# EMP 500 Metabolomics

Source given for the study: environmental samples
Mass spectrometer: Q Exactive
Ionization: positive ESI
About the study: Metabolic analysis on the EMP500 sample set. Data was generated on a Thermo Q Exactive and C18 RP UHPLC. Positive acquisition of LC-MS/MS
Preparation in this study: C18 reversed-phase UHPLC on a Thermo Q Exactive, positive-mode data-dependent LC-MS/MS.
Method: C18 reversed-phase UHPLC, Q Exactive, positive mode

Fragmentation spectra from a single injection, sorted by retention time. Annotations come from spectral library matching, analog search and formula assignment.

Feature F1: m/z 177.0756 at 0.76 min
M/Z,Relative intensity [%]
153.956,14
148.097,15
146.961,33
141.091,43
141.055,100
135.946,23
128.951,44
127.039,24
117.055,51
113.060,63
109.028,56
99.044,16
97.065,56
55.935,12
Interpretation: Ion C7H13O5+, likely [M+H]+ of C7H12O5; structure open. (p = 0.99).
Peak assignments: 141.055 C7H9O3+ loss of 2 H2O; 127.039 C6H7O3+ loss of CH6O2; 117.055 C5H9O3+ loss of C2H4O2; 113.060 C6H9O2+ loss of CH2O2 + H2O; 109.028 C6H5O2+ loss of CH8O3; 99.044 C5H7O2+ loss of C2H6O3; 97.065 C6H9O+ loss of CH4O4
Chance of each structure for C7H12O5 [M+H]+: 3-Hydroxy-5-methoxy-3-methyl-5-oxopentanoic acid, COC(=O)CC(C)(O)CC(=O)O (0.32); something else (0.68)

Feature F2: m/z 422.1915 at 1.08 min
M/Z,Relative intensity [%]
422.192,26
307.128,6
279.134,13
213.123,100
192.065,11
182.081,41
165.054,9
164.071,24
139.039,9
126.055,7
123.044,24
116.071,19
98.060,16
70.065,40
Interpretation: Ion C20H28N3O7+, likely [M+H]+ of C20H27N3O7; structure open. (p = 0.94).
Peak assignments: 422.192 C20H28N3O7+ (precursor); 307.128 C15H19N2O5+; 279.134 C14H19N2O4+; 213.123 C10H17N2O3+; 192.065 C10H10NO3+; 182.081 C9H12NO3+; 165.054 C9H9O3+; 164.071 C9H10NO2+; 139.039 C7H7O3+; 126.055 C6H8NO2+; 123.044 C7H7O2+; 116.071 C5H10NO2+; 98.060 C5H8NO+; 70.065 C4H8N+

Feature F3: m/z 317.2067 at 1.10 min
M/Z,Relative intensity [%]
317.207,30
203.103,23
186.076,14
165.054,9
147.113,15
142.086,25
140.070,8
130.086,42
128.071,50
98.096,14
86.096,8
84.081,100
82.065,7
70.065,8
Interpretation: Ion C15H29N2O5+, likely [M+H]+ of C15H28N2O5; structure open. (p = 0.86).
Peak assignments: 317.207 C15H29N2O5+ (precursor); 203.103 C8H15N2O4+; 186.076 C8H12NO4+; 165.054 C9H9O3+; 147.113 C6H15N2O2+; 142.086 C7H12NO2+; 140.070 C7H10NO2+; 130.086 C6H12NO2+; 128.071 C6H10NO2+; 98.096 C6H12N+; 86.096 C5H12N+; 84.081 C5H10N+; 82.065 C5H8N+; 70.065 C4H8N+

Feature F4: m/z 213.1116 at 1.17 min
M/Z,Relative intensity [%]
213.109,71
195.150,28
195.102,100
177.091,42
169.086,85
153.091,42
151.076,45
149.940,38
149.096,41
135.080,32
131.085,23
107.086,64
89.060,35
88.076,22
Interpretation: Unassigned.

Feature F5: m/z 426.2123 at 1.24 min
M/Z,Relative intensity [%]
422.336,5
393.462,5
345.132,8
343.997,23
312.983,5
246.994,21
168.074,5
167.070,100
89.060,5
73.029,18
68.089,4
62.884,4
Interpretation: Ion C21H32NO8+, likely [M+NH4]+ of C21H28O8; structure open. (p = 0.92).
Peak assignments: 345.132 C19H21O6+ loss of C2H11NO2; 167.070 C9H11O3+; 89.060 C4H9O2+; 73.029 C3H5O2+

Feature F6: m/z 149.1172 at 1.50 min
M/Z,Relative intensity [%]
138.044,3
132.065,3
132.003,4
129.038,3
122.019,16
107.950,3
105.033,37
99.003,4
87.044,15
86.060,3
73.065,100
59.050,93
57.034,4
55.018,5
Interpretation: Ion C7H17O3+, likely [M+H]+ of C7H16O3; structure open. (p = 0.95).
Peak assignments: 87.044 C4H7O2+ loss of C3H10O; 73.065 C4H9O+ loss of C3H8O2; 59.050 C3H7O+ loss of C4H10O2; 57.034 C3H5O+ loss of C4H12O2; 55.018 C3H3O+ loss of C4H14O2

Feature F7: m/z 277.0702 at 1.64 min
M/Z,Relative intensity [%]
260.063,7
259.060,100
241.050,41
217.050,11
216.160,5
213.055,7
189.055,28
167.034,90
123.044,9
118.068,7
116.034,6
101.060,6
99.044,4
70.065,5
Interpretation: Ion C14H13O6+, likely [M+H]+ of C14H12O6; structure open. (p = 0.94).
Peak assignments: 259.060 C14H11O5+ loss of H2O; 241.050 C14H9O4+ loss of 2 H2O; 217.050 C12H9O4+ loss of C2H4O2; 213.055 C13H9O3+ loss of CH2O2 + H2O; 189.055 C11H9O3+ loss of C3H4O3; 167.034 C8H7O4+; 123.044 C7H7O2+; 99.044 C5H7O2+

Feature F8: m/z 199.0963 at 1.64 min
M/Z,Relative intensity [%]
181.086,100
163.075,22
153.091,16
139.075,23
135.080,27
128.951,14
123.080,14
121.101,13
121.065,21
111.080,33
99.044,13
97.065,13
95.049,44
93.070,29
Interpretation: Ion C10H15O4+, likely [M+H]+ of C10H14O4; structure open. (p = 0.86).
Peak assignments: 181.086 C10H13O3+ loss of H2O; 163.075 C10H11O2+ loss of 2 H2O; 153.091 C9H13O2+ loss of CH2O2; 139.075 C8H11O2+ loss of C2H4O2; 135.080 C9H11O+ loss of CH2O2 + H2O; 123.080 C8H11O+ loss of C2H4O3; 121.101 C9H13+ loss of CH2O4; 121.065 C8H9O+ loss of C2H6O3; 111.080 C7H11O+ loss of C3H4O3; 99.044 C5H7O2+; 97.065 C6H9O+; 95.049 C6H7O+; 93.070 C7H9+

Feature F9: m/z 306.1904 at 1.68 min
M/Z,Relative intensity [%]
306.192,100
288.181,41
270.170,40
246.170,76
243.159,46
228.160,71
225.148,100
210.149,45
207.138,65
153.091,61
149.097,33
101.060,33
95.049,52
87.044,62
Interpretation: The ion is C14H28NO6+. (p = 0.95).
Peak assignments: 306.192 C14H28NO6+ (precursor); 288.181 C14H26NO5+ loss of H2O; 270.170 C14H24NO4+ loss of 2 H2O; 246.170 C12H24NO4+ loss of C2H4O2; 243.159 C13H23O4+ loss of CH5NO2; 228.160 C12H22NO3+ loss of C2H6O3; 225.148 C13H21O3+ loss of CH7NO3; 210.149 C12H20NO2+ loss of C2H8O4; 207.138 C13H19O2+ loss of CH9NO4; 153.091 C9H13O2+; 149.097 C10H13O+; 101.060 C5H9O2+; 95.049 C6H7O+; 87.044 C4H7O2+

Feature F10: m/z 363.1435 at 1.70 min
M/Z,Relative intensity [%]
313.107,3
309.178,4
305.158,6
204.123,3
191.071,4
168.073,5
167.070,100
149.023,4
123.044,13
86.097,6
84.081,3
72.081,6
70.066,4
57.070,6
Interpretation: Ion C19H23O7+, likely [M+H]+ of C19H22O7; structure open. (p = 0.92).
Peak assignments: 167.070 C9H11O3+; 149.023 C8H5O3+; 123.044 C7H7O2+; 57.070 C4H9+

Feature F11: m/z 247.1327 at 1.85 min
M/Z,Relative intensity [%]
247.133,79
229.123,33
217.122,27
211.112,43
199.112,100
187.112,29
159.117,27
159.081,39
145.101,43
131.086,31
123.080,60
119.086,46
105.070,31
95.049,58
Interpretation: The ion is C15H19O3+. (p = 1.00).
Peak assignments: 247.133 C15H19O3+ (precursor); 229.123 C15H17O2+ loss of H2O; 217.122 C14H17O2+ loss of CH2O; 211.112 C15H15O+ loss of 2 H2O; 199.112 C14H15O+ loss of CH4O2; 187.112 C13H15O+ loss of C2H4O2; 159.117 C12H15+ loss of C3H4O3; 159.081 C11H11O+ loss of C4H8O2; 145.101 C11H13+; 131.086 C10H11+; 123.080 C8H11O+; 119.086 C9H11+; 105.070 C8H9+; 95.049 C6H7O+

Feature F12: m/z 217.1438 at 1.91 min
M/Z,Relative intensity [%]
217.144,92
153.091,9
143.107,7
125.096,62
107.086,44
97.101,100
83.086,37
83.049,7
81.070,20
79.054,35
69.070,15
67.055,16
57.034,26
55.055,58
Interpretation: The ion is C11H21O4+. (p = 1.00).
Peak assignments: 217.144 C11H21O4+ (precursor); 153.091 C9H13O2+ loss of C2H8O2; 143.107 C8H15O2+ loss of C3H6O2; 125.096 C8H13O+ loss of C3H8O3; 107.086 C8H11+; 97.101 C7H13+; 83.086 C6H11+; 83.049 C5H7O+; 81.070 C6H9+; 79.054 C6H7+; 69.070 C5H9+; 67.055 C5H7+; 57.034 C3H5O+; 55.055 C4H7+

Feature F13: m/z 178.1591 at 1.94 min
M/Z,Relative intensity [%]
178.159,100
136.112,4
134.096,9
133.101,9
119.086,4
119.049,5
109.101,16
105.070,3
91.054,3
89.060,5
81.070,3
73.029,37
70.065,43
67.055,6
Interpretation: The ion is C12H20N+. (p = 0.99).
Peak assignments: 178.159 C12H20N+ (precursor); 136.112 C9H14N+ loss of C3H6; 134.096 C9H12N+ loss of C3H8; 133.101 C10H13+ loss of C2H7N; 119.086 C9H11+ loss of C3H9N; 109.101 C8H13+ loss of C4H7N; 105.070 C8H9+ loss of C4H11N; 91.054 C7H7+ loss of C5H13N; 81.070 C6H9+ loss of C6H11N; 70.065 C4H8N+; 67.055 C5H7+

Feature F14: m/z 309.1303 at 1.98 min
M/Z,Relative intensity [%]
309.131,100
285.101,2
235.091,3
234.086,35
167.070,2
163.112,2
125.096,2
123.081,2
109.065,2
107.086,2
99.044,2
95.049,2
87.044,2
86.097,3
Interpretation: Ion C14H22NaO6+, likely [M+Na]+ of C14H22O6; structure open. (p = 0.94).
Peak assignments: 309.131 C14H22NaO6+ (precursor); 234.086 C11H15NaO4+•; 167.070 C9H11O3+; 163.112 C11H15O+; 125.096 C8H13O+; 123.081 C8H11O+; 109.065 C7H9O+; 107.086 C8H11+; 99.044 C5H7O2+; 95.049 C6H7O+; 87.044 C4H7O2+
Chance of each structure for C14H22O6 [M+Na]+: COc1cc(CCCO)cc(OC)c1OC(CO)CO (0.34); something else (0.66)

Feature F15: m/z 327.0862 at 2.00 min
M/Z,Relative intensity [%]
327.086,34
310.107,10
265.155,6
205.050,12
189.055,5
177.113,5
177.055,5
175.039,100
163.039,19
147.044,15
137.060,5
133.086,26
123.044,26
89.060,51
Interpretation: The ion is C18H15O6+. (p = 1.00).
Peak assignments: 327.086 C18H15O6+ (precursor); 205.050 C11H9O4+; 189.055 C11H9O3+; 177.055 C10H9O3+; 175.039 C10H7O3+; 163.039 C9H7O3+; 147.044 C9H7O2+; 137.060 C8H9O2+; 123.044 C7H7O2+

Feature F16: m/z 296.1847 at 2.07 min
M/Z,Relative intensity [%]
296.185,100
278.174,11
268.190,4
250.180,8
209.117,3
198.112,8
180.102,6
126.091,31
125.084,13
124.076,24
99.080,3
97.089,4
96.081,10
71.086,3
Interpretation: The ion is C16H26NO4+. (p = 0.99).
Peak assignments: 296.185 C16H26NO4+ (precursor); 278.174 C16H24NO3+ loss of H2O; 268.190 C15H26NO3+ loss of CO; 250.180 C15H24NO2+ loss of CH2O2; 209.117 C12H17O3+ loss of C4H9NO; 198.112 C10H16NO3+ loss of C6H10O; 180.102 C10H14NO2+; 126.091 C7H12NO+; 124.076 C7H10NO+; 99.080 C6H11O+; 96.081 C6H10N+; 71.086 C5H11+

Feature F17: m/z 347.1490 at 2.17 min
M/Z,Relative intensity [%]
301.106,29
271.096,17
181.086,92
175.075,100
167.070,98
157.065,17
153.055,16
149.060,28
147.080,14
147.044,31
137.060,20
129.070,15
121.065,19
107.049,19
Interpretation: Ion C19H23O6+, likely [M+H]+ of C19H22O6; structure open. (p = 0.98).
Peak assignments: 301.106 C17H17O5+ loss of C2H6O; 271.096 C16H15O4+ loss of C3H8O2; 181.086 C10H13O3+; 175.075 C11H11O2+; 167.070 C9H11O3+; 157.065 C11H9O+; 153.055 C8H9O3+; 149.060 C9H9O2+; 147.080 C10H11O+; 147.044 C9H7O2+; 137.060 C8H9O2+; 129.070 C10H9+; 121.065 C8H9O+; 107.049 C7H7O+

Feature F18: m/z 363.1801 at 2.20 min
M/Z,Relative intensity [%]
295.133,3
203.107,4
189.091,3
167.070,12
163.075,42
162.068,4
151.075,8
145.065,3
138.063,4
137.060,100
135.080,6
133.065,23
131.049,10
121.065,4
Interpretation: [M+H]+ of C20H26O6. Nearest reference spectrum Secoisolariciresinol, COc1cc(CC(CO)C(CO)Cc2ccc(O)c(OC)c2)ccc1O; the fit is partial, so an isomer is as likely.
Peak assignments: 203.107 C13H15O2+; 189.091 C12H13O2+; 163.075 C10H11O2+; 151.075 C9H11O2+; 145.065 C10H9O+; 137.060 C8H9O2+; 135.080 C9H11O+; 133.065 C9H9O+; 131.049 C9H7O+

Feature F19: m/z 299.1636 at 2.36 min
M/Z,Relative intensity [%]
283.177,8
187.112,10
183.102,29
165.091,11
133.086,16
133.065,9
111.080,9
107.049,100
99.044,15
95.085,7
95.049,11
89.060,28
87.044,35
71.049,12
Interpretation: The ion is C19H23O3+. (p = 1.00).
Peak assignments: 187.112 C13H15O+; 183.102 C10H15O3+; 165.091 C10H13O2+; 133.065 C9H9O+; 111.080 C7H11O+; 107.049 C7H7O+; 99.044 C5H7O2+; 95.085 C7H11+; 95.049 C6H7O+; 87.044 C4H7O2+; 71.049 C4H7O+

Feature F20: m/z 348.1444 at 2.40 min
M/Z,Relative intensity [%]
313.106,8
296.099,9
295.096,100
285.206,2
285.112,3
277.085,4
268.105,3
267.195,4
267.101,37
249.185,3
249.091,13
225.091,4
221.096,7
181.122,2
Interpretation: Ion C18H22NO6+, likely [M+NH4]+ of C18H18O6; structure open. (p = 0.97).
Peak assignments: 313.106 C18H17O5+ loss of H2O + NH3; 295.096 C18H15O4+ loss of 2 H2O + NH3; 267.101 C17H15O3+ loss of CH7NO3; 249.091 C17H13O2+ loss of CH9NO4; 221.096 C16H13O+
Chance of each structure for C18H18O6 [M+NH4]+: O=C(O)CCc1ccc(O)c(-c2cc(CCC(=O)O)ccc2O)c1 (0.09); 2,2-bis(3-hydroxyphenyl)hexanedioic acid, O=C(O)CCCC(C(=O)O)(c1cccc(O)c1)c1cccc(O)c1 (0.04); O=C(O)CCc1cccc(O)c1-c1c(O)cccc1CCC(=O)O (in silico) (0.03); something else (0.84)

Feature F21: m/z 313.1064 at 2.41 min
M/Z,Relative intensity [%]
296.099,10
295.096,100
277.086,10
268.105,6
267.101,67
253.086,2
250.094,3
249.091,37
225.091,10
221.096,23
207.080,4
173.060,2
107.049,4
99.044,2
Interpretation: The ion is C18H17O5+. (p = 1.00).
Peak assignments: 295.096 C18H15O4+ loss of H2O; 277.086 C18H13O3+ loss of 2 H2O; 267.101 C17H15O3+ loss of CH2O2; 249.091 C17H13O2+ loss of CH2O2 + H2O; 225.091 C15H13O2+ loss of C3H4O3; 221.096 C16H13O+ loss of C2H4O4; 207.080 C15H11O+

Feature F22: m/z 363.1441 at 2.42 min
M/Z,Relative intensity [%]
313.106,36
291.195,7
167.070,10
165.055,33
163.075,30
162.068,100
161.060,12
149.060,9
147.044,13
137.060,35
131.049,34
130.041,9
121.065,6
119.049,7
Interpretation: The ion is C19H23O7+. Likely class: Benzodioxanes. (p = 1.00).
Peak assignments: 313.106 C18H17O5+ loss of CH6O2; 167.070 C9H11O3+; 165.055 C9H9O3+; 163.075 C10H11O2+; 162.068 C10H10O2+•; 161.060 C10H9O2+; 149.060 C9H9O2+; 147.044 C9H7O2+; 137.060 C8H9O2+; 131.049 C9H7O+; 121.065 C8H9O+; 119.049 C8H7O+

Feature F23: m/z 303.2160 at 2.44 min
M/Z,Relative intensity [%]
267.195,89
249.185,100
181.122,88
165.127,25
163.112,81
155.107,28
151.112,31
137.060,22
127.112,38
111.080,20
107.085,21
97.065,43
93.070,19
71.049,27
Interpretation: Ion C16H31O5+, likely [M+H]+ of C16H30O5; structure open. (p = 0.95).
Peak assignments: 267.195 C16H27O3+ loss of 2 H2O; 249.185 C16H25O2+ loss of 3 H2O; 165.127 C11H17O+; 163.112 C11H15O+; 155.107 C9H15O2+; 151.112 C10H15O+; 137.060 C8H9O2+; 127.112 C8H15O+; 111.080 C7H11O+; 107.085 C8H11+; 97.065 C6H9O+; 93.070 C7H9+; 71.049 C4H7O+

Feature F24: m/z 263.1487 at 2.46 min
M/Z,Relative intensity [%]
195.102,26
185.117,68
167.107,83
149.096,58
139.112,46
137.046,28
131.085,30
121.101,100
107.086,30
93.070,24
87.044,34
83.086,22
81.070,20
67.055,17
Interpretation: Ion C12H23O6+, likely [M+H]+ of C12H22O6; structure open. (p = 0.99).
Peak assignments: 195.102 C11H15O3+ loss of CH8O3; 185.117 C10H17O3+ loss of C2H6O3; 167.107 C10H15O2+ loss of C2H8O4; 149.096 C10H13O+; 139.112 C9H15O+; 131.085 C10H11+; 121.101 C9H13+; 107.086 C8H11+; 93.070 C7H9+; 87.044 C4H7O2+; 83.086 C6H11+; 81.070 C6H9+; 67.055 C5H7+

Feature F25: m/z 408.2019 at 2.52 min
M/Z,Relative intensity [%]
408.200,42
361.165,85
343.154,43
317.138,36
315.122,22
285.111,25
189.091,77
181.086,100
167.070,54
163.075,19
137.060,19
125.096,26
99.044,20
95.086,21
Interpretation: Ion C21H30NO7+, likely [M+NH4]+ of C21H26O7; structure open. (p = 0.98).
Peak assignments: 408.200 C21H30NO7+ (precursor); 361.165 C20H25O6+ loss of CH5NO; 343.154 C20H23O5+ loss of CH7NO2; 317.138 C18H21O5+ loss of C3H9NO2; 315.122 C18H19O5+ loss of C3H11NO2; 189.091 C12H13O2+; 181.086 C10H13O3+; 167.070 C9H11O3+; 163.075 C10H11O2+; 137.060 C8H9O2+; 125.096 C8H13O+; 99.044 C5H7O2+; 95.086 C7H11+
Chance of each structure for C21H26O7 [M+NH4]+: COc1cc(C2Oc3c(OC)cc(CCCO)cc3C2CO)cc(OC)c1O (0.12); COc1cc(C2Oc3c(OC)cc(C(O)C(C)O)cc3C2C)cc(OC)c1O (in silico) (0.04); something else (0.84)

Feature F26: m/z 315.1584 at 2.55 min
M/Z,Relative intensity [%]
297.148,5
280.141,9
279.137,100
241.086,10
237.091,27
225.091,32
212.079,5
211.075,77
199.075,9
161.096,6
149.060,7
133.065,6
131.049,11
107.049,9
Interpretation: The ion is C19H23O4+. (p = 1.00).
Peak assignments: 297.148 C19H21O3+ loss of H2O; 279.137 C19H19O2+ loss of 2 H2O; 241.086 C15H13O3+ loss of C4H10O; 237.091 C16H13O2+ loss of C3H10O2; 225.091 C15H13O2+ loss of C4H10O2; 211.075 C14H11O2+; 199.075 C13H11O2+; 161.096 C11H13O+; 149.060 C9H9O2+; 133.065 C9H9O+; 131.049 C9H7O+; 107.049 C7H7O+

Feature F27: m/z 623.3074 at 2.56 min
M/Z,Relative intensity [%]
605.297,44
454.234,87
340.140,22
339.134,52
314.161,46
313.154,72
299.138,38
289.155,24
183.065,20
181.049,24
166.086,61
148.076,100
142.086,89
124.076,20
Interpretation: Ion C33H43N4O8+, likely [M+H]+ of C33H42N4O8; structure open. (p = 0.94).
Peak assignments: 605.297 C33H41N4O7+ loss of H2O; 454.234 C25H32N3O5+; 339.134 C19H19N2O4+; 314.161 C15H24NO6+; 313.154 C18H21N2O3+; 299.138 C17H19N2O3+; 289.155 C16H21N2O3+; 183.065 C9H11O4+; 181.049 C9H9O4+; 166.086 C9H12NO2+; 148.076 C9H10NO+; 142.086 C7H12NO2+; 124.076 C7H10NO+

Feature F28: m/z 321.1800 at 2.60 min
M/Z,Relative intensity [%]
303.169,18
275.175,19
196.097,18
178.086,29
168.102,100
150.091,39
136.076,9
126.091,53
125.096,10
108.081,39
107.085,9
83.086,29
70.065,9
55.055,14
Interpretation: Ion C17H25N2O4+, likely [M+H]+ of C17H24N2O4; structure open. (p = 0.87).
Peak assignments: 303.169 C17H23N2O3+ loss of H2O; 275.175 C16H23N2O2+ loss of CH2O2; 196.097 C10H14NO3+; 178.086 C10H12NO2+; 168.102 C9H14NO2+; 150.091 C9H12NO+; 136.076 C8H10NO+; 126.091 C7H12NO+; 125.096 C8H13O+; 108.081 C7H10N+; 107.085 C8H11+; 83.086 C6H11+; 70.065 C4H8N+; 55.055 C4H7+

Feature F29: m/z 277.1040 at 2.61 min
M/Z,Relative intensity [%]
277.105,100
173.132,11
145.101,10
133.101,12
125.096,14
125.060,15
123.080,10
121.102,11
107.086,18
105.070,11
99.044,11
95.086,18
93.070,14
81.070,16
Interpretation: Ion C13H18NaO5+, likely [M+Na]+ of C13H18O5; structure open. (p = 0.93).
Peak assignments: 277.105 C13H18NaO5+ (precursor); 145.101 C11H13+; 133.101 C10H13+; 125.096 C8H13O+; 125.060 C7H9O2+; 123.080 C8H11O+; 121.102 C9H13+; 107.086 C8H11+; 105.070 C8H9+; 99.044 C5H7O2+; 95.086 C7H11+; 93.070 C7H9+; 81.070 C6H9+

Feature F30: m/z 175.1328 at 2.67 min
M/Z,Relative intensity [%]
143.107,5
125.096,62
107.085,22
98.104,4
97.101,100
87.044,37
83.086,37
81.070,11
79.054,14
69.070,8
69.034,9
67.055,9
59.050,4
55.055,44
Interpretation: Ion C9H19O3+, likely [M+H]+ of C9H18O3; structure open. (p = 0.99).
Peak assignments: 143.107 C8H15O2+ loss of CH4O; 125.096 C8H13O+ loss of CH6O2; 107.085 C8H11+ loss of CH8O3; 97.101 C7H13+ loss of C2H6O3; 87.044 C4H7O2+ loss of C5H12O; 83.086 C6H11+ loss of C3H8O3; 81.070 C6H9+ loss of C3H10O3; 79.054 C6H7+ loss of C3H12O3; 69.070 C5H9+; 69.034 C4H5O+; 67.055 C5H7+; 59.050 C3H7O+; 55.055 C4H7+

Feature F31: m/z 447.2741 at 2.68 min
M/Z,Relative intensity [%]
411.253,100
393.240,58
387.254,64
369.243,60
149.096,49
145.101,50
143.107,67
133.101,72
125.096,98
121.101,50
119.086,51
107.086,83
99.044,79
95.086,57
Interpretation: The ion is C26H39O6+. (p = 0.98).
Peak assignments: 411.253 C26H35O4+ loss of 2 H2O; 387.254 C24H35O4+ loss of C2H4O2; 369.243 C24H33O3+ loss of C2H6O3; 149.096 C10H13O+; 145.101 C11H13+; 143.107 C8H15O2+; 133.101 C10H13+; 125.096 C8H13O+; 121.101 C9H13+; 119.086 C9H11+; 107.086 C8H11+; 99.044 C5H7O2+; 95.086 C7H11+
Chance of each structure for C26H38O6 [M+H]+: Emericelactone E, COC(=O)C(C)(C)C1OC(=O)C(C)C1(C)C=CC=CC=C(C)C1C(C)C(=O)C(C)(O)C1C (0.07); Curvicollide D, CCC(=O)CC(C)C=CC=C(C)C1OC(=O)C(C(O)C(C)(O)C=CC=C(C)C(C)=O)C1C (0.06); something else (0.87)

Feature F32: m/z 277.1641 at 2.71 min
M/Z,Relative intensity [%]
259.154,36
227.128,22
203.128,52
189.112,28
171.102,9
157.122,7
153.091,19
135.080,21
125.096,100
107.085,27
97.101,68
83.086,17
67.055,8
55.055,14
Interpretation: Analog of MG 9:1;O2; mass difference +14.0157, +CH2. Likely C13H24O6, observed as [M+H]+. Suggests one more CH2 (methylated form or homolog). The link is tentative.
Peak assignments: 259.154 C13H23O5+ loss of H2O; 227.128 C12H19O4+ loss of CH6O2; 203.128 C10H19O4+ loss of C3H6O2; 189.112 C9H17O4+ loss of C4H8O2; 171.102 C9H15O3+; 157.122 C9H17O2+; 135.080 C9H11O+; 125.096 C8H13O+; 107.085 C8H11+; 97.101 C7H13+; 83.086 C6H11+; 67.055 C5H7+; 55.055 C4H7+

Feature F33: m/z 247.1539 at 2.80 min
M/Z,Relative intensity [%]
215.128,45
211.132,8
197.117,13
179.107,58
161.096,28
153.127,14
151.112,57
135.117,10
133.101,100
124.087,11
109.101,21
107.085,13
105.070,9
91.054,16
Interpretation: Ion C12H23O5+, likely [M+H]+ of C12H22O5; structure open. (p = 1.00).
Peak assignments: 215.128 C11H19O4+ loss of CH4O; 211.132 C12H19O3+ loss of 2 H2O; 197.117 C11H17O3+ loss of CH6O2; 179.107 C11H15O2+ loss of CH8O3; 161.096 C11H13O+ loss of CH10O4; 153.127 C10H17O+ loss of C2H6O4; 151.112 C10H15O+ loss of C2H8O4; 135.117 C10H15+; 133.101 C10H13+; 109.101 C8H13+; 107.085 C8H11+; 105.070 C8H9+; 91.054 C7H7+
Chance of each structure for C12H22O5 [M+H]+: COC(=O)CC(O)CCCCCCCC(=O)O (in silico) (0.06); 3-hydroxydodecanedioic acid, O=C(O)CCCCCCCCC(O)CC(=O)O (0.05); something else (0.89)
